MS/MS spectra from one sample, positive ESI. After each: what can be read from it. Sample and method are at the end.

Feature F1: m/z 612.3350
136.0744	61
181.0962	24	C9H13N2O2+
201.1212	16	C7H18N2NaO3+
275.0985	9
284.1578	10	C11H23N3NaO4+
292.1266	34	C12H19N3NaO4+
391.1999	8
603.8534	10
609.3287	21
612.3373	100	C30H47N5NaO7+ precursor
The ion is C30H47N5NaO7+. Another ion of the same compound would help confirm this. RT 2.5 min.

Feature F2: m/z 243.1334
86.0975	76
98.0592	100	C5H8NO+
126.0546	71	C6H8NO2+
132.1039	21
197.1273	81	C10H17N2O2+
201.1221	24	C9H17N2O3+
202.1466	18
225.1233	32	C11H17N2O3+
234.1239	19
243.1344	76	C11H19N2O4+ precursor
Ion C11H19N2O4+, likely [M+H]+ of C11H18N2O4; structure open. Likely class: Carboxylic acids and derivatives. RT 2.0 min.
Ranked candidates for C11H18N2O4 [M+H]+: Pyroglutamylleucine, CC(C)CC(NC(=O)C1CCC(=O)N1)C(=O)O (31%); PyroglutamylIsoleucine, CCC(C)C(NC(=O)C1CCC(=O)N1)C(=O)O (4%); not listed (65%)

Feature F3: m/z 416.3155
119.0846	26	C9H11+
133.1010	20	C10H13+
135.0792	20	C9H11O+
135.1149	15
221.1560	16
357.2783	100	C24H37O2+
358.2857	27	C24H38O2+•
375.2894	29	C24H39O3+
396.3020	13
414.3253	27
The ion is C26H42NO3+. RT 6.1 min.

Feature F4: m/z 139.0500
80.9458	1
93.0431	1
94.0419	1
95.0599	1	C5H7N2+
96.0438	1
121.0392	24	C6H5N2O+
121.0642	2
122.0446	1
122.9120	1
139.0499	100	C6H7N2O2+ precursor
Ion C6H7N2O2+, likely [M+H]+ of C6H6N2O2; structure open. RT 0.3 min.
Ranked candidates for C6H6N2O2 [M+H]+: Urocanic acid, O=C(O)C=Cc1cnc[nH]1 (35%); not listed (65%)

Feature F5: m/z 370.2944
85.0277	24	C4H5O2+
107.0843	2	C8H11+
125.0966	2	C8H13O+
209.1913	2
243.1708	3
311.2197	4
350.0764	2
355.2617	5
368.7671	2
370.2948	100	C21H40NO4+ precursor
The ion is C21H40NO4+. RT 6.5 min.

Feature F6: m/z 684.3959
120.0788	34
136.0745	17	C8H10NO+
148.0975	10
233.1643	39	C14H21N2O+
249.1587	10	C14H21N2O2+
261.1591	58	C15H21N2O2+
262.1615	11
311.1574	23
374.2427	33	C21H32N3O3+
684.3954	100	C36H54N5O8+ precursor
Ion C36H54N5O8+, likely [M+H]+ of C36H53N5O8; structure open. RT 4.1 min.

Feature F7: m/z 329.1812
86.0966	16	C5H12N+
116.0703	45	C5H10NO2+
141.1031	17
169.0994	10
186.1238	100	C8H16N3O2+
211.1446	10
214.1191	100
215.1406	30	C13H17N3+•
310.1302	11
329.1803	24	C14H25N4O5+ precursor
Ion C14H25N4O5+, likely [M+H]+ of C14H24N4O5; structure open. RT 1.7 min.
Ranked candidates for C14H24N4O5 [M+H]+: Asn-Val-Pro, CC(C)C(NC(=O)C(N)CC(N)=O)C(=O)N1CCCC1C(=O)O (43%); not listed (57%)

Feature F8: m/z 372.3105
85.0272	18	C4H5O2+
135.1176	1
144.1042	3
211.2034	1
268.2236	1
313.2368	6	C18H33O4+
336.2865	1
355.2638	3
357.2793	9
372.3099	100	C21H42NO4+ precursor
The ion is C21H42NO4+. RT 7.0 min.

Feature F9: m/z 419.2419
169.0890	18
173.1356	11
197.0796	100	C10H13O4+
201.1656	11
209.0802	15	C11H13O4+
231.1155	20
251.1288	14
369.2055	17	C23H29O4+
399.3327	13
419.2383	45	C24H35O6+ precursor
The ion is C24H35O6+. RT 8.0 min.
Ranked candidates for C24H34O6 [M+H]+: Mexrenoic acid, COC(=O)C1CC2=CC(=O)CCC2(C)C2CCC3(C)C(CCC3(O)CCC(=O)O)C12 (24%); COC(=O)CCC1(C)CCc2c3c(c(C)c(C)c2O1)OC(C)(CCC(=O)OC)CC3 (4%); not listed (72%)

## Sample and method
Organism or sample type: Mus musculus
Instrument: maXis
Preparation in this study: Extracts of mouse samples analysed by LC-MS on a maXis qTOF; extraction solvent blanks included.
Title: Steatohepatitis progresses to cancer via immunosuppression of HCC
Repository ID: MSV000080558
